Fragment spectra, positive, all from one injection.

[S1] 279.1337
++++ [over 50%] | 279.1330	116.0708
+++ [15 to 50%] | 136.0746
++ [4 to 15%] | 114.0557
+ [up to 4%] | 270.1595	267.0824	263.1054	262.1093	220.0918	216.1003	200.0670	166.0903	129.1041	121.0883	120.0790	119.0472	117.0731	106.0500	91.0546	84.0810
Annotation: Marker ions: 136.0746 tyrosine immonium, 91.0546 benzyl/tropylium. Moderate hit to tyrosyl-proline, NC(Cc1ccc(O)cc1)C(=O)N1CCCC1C(=O)O; C14H18N2O4 as [M+H]+. The formula is firmer than the structure. Class: Organic acids and derivatives / Carboxylic acids and derivatives. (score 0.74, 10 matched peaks). It comes off at 57 s.

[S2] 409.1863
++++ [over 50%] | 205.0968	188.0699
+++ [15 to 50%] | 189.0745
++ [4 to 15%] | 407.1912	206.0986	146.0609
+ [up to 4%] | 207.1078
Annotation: Fragment formulas: 205.0968 C11H13N2O2+, 188.0699 C11H10NO2+, 146.0609 C9H8NO+. Composition C22H25N4O4+; not identified further. Likely class: Indoles and derivatives. It comes off at 59 s.

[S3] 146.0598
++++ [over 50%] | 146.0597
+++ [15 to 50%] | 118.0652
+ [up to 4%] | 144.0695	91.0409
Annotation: Composition C9H8NO+; not identified further. It comes off at 61 s.

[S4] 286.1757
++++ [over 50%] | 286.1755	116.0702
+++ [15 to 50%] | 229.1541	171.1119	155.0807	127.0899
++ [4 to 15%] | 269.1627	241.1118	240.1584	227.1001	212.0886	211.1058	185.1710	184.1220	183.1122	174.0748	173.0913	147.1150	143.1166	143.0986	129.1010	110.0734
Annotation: Fragment formulas: 229.1541 C11H21N2O3+, 183.1122 C9H15N2O2+, 171.1119 C8H15N2O2+, 155.0807 C7H11N2O2+, 129.1010 C6H13N2O+, 116.0702 C5H10NO2+. Ion C13H24N3O4+, likely [M+H]+ of C13H23N3O4; structure open. Likely class: Carboxylic acids and derivatives. It comes off at 70 s.
Chance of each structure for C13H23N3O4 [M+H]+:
Gly-Leu-Pro, CC(C)CC(NC(=O)CN)C(=O)N1CCCC1C(=O)O 15%
Gly-Ile-Pro, CCC(C)C(NC(=O)CN)C(=O)N1CCCC1C(=O)O 5%
other 80%

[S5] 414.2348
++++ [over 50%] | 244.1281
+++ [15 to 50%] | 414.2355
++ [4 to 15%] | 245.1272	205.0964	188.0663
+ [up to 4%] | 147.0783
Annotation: Assigned ions: 244.1281 C10H18N3O4+, 205.0964 C11H13N2O2+, 188.0663 C6H10N3O4+. Ion C18H32N5O6+, likely [M+H]+ of C18H31N5O6; structure open. Likely class: Polypeptides. It comes off at 74 s.
Chance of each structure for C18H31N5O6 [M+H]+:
CC(N)C(=O)NC(C(=O)N1CCCC1C(=O)NC(CCC(N)=O)C(=O)O)C(C)C (in silico) 6%
CCC(C)C(NC(=O)CN)C(=O)N1CCCC1C(=O)NC(CCC(N)=O)C(=O)O (in silico) 6%
CC(C)CC(NC(=O)CN)C(=O)N1CCCC1C(=O)NC(CCC(N)=O)C(=O)O (in silico) 4%
other 84%

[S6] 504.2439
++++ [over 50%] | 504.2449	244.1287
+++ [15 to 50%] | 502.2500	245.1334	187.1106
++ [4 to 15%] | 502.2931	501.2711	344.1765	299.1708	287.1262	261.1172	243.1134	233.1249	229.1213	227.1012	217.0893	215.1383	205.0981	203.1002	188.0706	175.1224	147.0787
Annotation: Fragments: 261.1172 C9H17N4O5+, 244.1287 C10H18N3O4+, 215.1383 C10H19N2O3+, 205.0981 C11H13N2O2+, 188.0706 C11H10NO2+, 187.1106 C13H15O+. Ion C24H34N5O7+, likely [M+H]+ of C24H33N5O7; structure open. It comes off at 74 s.
Chance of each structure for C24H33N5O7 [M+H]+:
NC(=O)CCC(NC(=O)C1CCCN1C(=O)C(Cc1ccc(O)cc1)NC(=O)C1CCCN1)C(=O)O (in silico) 16%
NC(=O)CCC(NC(=O)C1CCCN1C(=O)C1CCCN1C(=O)C(N)Cc1ccc(O)cc1)C(=O)O (in silico) 3%
other 81%

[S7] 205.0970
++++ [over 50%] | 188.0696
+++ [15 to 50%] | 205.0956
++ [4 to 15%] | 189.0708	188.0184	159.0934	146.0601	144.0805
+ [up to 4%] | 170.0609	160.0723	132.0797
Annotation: Losses: H3N (ammonia) to 188.0696. [M+H]+, C11H12N2O2, c1ccc2c(CC(N)C(=O)O)c[nH]c2c1, Tryptophan [level 2] Alternative with the same formula: O=C(O)CNCc1c[nH]c2ccccc12. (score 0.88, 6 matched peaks). It comes off at 91 s.

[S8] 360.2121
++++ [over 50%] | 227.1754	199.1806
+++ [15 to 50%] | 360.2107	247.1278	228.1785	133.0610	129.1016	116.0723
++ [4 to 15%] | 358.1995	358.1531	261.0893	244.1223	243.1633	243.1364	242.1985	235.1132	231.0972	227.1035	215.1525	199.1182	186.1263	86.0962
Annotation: Main product ions: 247.1278 C10H19N2O5+, 227.1754 C12H23N2O2+, 199.1806 C11H23N2O+, 116.0723 C5H10NO2+. Ion C16H30N3O6+, likely [M+H]+ of C16H29N3O6; structure open. It comes off at 97 s.
Chance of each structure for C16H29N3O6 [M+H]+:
Leu-Leu-Asp, CC(C)CC(N)C(=O)NC(CC(C)C)C(=O)NC(CC(=O)O)C(=O)O 11%
Ile-Ile-Asp, CCC(C)C(N)C(=O)NC(C(=O)NC(CC(=O)O)C(=O)O)C(C)CC 10%
Leu-Ile-Asp, CCC(C)C(NC(=O)C(N)CC(C)C)C(=O)NC(CC(=O)O)C(=O)O 10%
Ile-Leu-Asp, CCC(C)C(N)C(=O)NC(CC(C)C)C(=O)NC(CC(=O)O)C(=O)O 10%
other 59%

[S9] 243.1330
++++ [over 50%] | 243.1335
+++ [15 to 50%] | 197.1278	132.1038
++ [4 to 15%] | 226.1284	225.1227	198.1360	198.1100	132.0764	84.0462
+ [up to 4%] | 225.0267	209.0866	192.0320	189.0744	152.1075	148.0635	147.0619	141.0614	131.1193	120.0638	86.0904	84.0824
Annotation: Peaks explained: 225.1227 C11H17N2O3+, 198.1100 C10H16NO3+, 197.1278 C10H17N2O2+, 84.0462 C4H6NO+. Ion C11H19N2O4+, likely [M+H]+ of C11H18N2O4; structure open. Likely class: Carboxylic acids and derivatives. It comes off at 144 s.
Chance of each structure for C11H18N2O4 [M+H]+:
Pyroglutamylleucine, CC(C)CC(NC(=O)C1CCC(=O)N1)C(=O)O 44%
PyroglutamylIsoleucine, CCC(C)C(NC(=O)C1CCC(=O)N1)C(=O)O 14%
2-[(5-oxopyrrolidine-2-carbonyl)amino]hexanoic acid, CCCCC(NC(=O)C1CCC(=O)N1)C(=O)O 3%
other 39%

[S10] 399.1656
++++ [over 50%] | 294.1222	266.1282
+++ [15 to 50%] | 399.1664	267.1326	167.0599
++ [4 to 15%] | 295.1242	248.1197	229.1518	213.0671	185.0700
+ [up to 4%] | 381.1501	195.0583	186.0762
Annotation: Fragments: 294.1222 C17H16N3O2+, 266.1282 C16H16N3O+. Ion C20H23N4O5+, likely [M+H]+ of C20H22N4O5; structure open. It comes off at 258 s.
Chance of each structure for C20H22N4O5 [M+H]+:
CC(C)C(NC(=O)c1cc2c(cn1)[nH]c1ccccc12)C(=O)NC(CO)C(=O)O (in silico) 21%
other 79%

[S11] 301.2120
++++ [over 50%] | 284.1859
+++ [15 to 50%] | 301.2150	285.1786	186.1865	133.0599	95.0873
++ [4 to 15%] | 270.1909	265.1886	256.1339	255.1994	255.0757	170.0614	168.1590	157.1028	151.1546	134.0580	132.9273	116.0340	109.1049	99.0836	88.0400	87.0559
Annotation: Fragments: 285.1786 C14H25N2O4+, 284.1859 C15H26NO4+, 186.1865 C11H24NO+, 133.0599 C4H9N2O3+. Ion C15H29N2O4+, likely [M+H]+ of C15H28N2O4; structure open. Likely class: Carboxylic acids and derivatives. It comes off at 271 s.

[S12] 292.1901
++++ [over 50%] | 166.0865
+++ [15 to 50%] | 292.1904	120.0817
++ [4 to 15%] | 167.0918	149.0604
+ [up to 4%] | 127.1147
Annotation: Marker ions: 120.0817 phenylalanine immonium. [M+H]+ of C17H25NO3. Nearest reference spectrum Phe-C8:0, CCCCCCCC(=O)NC(Cc1ccccc1)C(=O)O; the fit is partial, so an isomer is as likely. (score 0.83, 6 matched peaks). It comes off at 303 s.

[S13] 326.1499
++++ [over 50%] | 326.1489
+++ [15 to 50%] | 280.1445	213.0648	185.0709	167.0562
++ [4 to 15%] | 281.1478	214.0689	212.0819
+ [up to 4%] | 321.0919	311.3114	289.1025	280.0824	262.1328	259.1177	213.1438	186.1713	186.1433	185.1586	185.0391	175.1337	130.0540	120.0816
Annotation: Fragment formulas: 280.1445 C17H18N3O+, 213.0648 C12H9N2O2+, 185.0709 C11H9N2O+. Ion C18H20N3O3+, likely [M+H]+ of C18H19N3O3; structure open. It comes off at 317 s.
Chance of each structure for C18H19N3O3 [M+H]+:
CC(C)CC(NC(=O)c1cc2c(cn1)[nH]c1ccccc12)C(=O)O 51%
CCC(C)C(NC(=O)c1cc2c(cn1)[nH]c1ccccc12)C(=O)O 7%
other 42%

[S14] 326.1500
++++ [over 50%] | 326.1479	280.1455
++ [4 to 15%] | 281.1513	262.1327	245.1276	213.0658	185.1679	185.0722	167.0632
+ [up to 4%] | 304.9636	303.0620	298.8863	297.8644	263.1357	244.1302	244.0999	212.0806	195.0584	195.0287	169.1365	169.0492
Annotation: Peaks explained: 280.1455 C17H18N3O+, 213.0658 C12H9N2O2+, 185.0722 C11H9N2O+. Ion C18H20N3O3+, likely [M+H]+ of C18H19N3O3; structure open. It comes off at 319 s.
Chance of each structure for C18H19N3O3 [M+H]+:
CCC(C)C(NC(=O)c1cc2c(cn1)[nH]c1ccccc12)C(=O)O 13%
CCC(C)C(NC(=O)c1nccc2c1[nH]c1ccccc12)C(=O)O (in silico) 6%
other 81%

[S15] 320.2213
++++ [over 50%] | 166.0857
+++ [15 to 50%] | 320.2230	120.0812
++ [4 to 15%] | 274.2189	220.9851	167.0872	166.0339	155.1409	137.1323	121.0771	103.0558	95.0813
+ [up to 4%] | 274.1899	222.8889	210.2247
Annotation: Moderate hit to Phe-C10:0, CCCCCCCCCC(=O)NC(Cc1ccccc1)C(=O)O; C19H29NO3 as [M+H]+. The formula is firmer than the structure. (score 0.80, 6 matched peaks). It comes off at 344 s.

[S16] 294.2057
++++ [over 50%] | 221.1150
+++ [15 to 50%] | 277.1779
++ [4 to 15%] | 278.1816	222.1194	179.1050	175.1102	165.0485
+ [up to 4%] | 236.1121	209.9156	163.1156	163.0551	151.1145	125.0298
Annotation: Fragments: 277.1779 C17H25O3+, 221.1150 C13H17O3+. Composition C17H28NO3+; not identified further. It comes off at 344 s.

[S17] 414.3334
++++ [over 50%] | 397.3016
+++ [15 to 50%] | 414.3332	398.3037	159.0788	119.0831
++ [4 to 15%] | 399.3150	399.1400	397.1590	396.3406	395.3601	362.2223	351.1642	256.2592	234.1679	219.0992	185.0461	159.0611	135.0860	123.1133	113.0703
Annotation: Fragments: 397.3016 C22H41N2O4+, 234.1679 C11H24NO4+, 119.0831 C4H11N2O2+, 113.0703 C5H9N2O+. Ion C22H44N3O4+, likely [M+H]+ of C22H43N3O4; structure open. Likely class: Carboxylic acids and derivatives. It comes off at 370 s.
Chance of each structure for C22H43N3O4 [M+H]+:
Citrulline-C16:0, CCCCCCCCCCCCCCCC(=O)NC(CCCNC(N)=O)C(=O)O (in silico) 17%
other 83%

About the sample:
Organism: Staphylococcus epidermidis
Instrument: maXis
Setting: healthy human skin isolate
Material: bacterial culture supernatant extract
Medium: Tryptic Soy Broth
Extract: methanol
Project: Staphylococcus healthy skin isolates
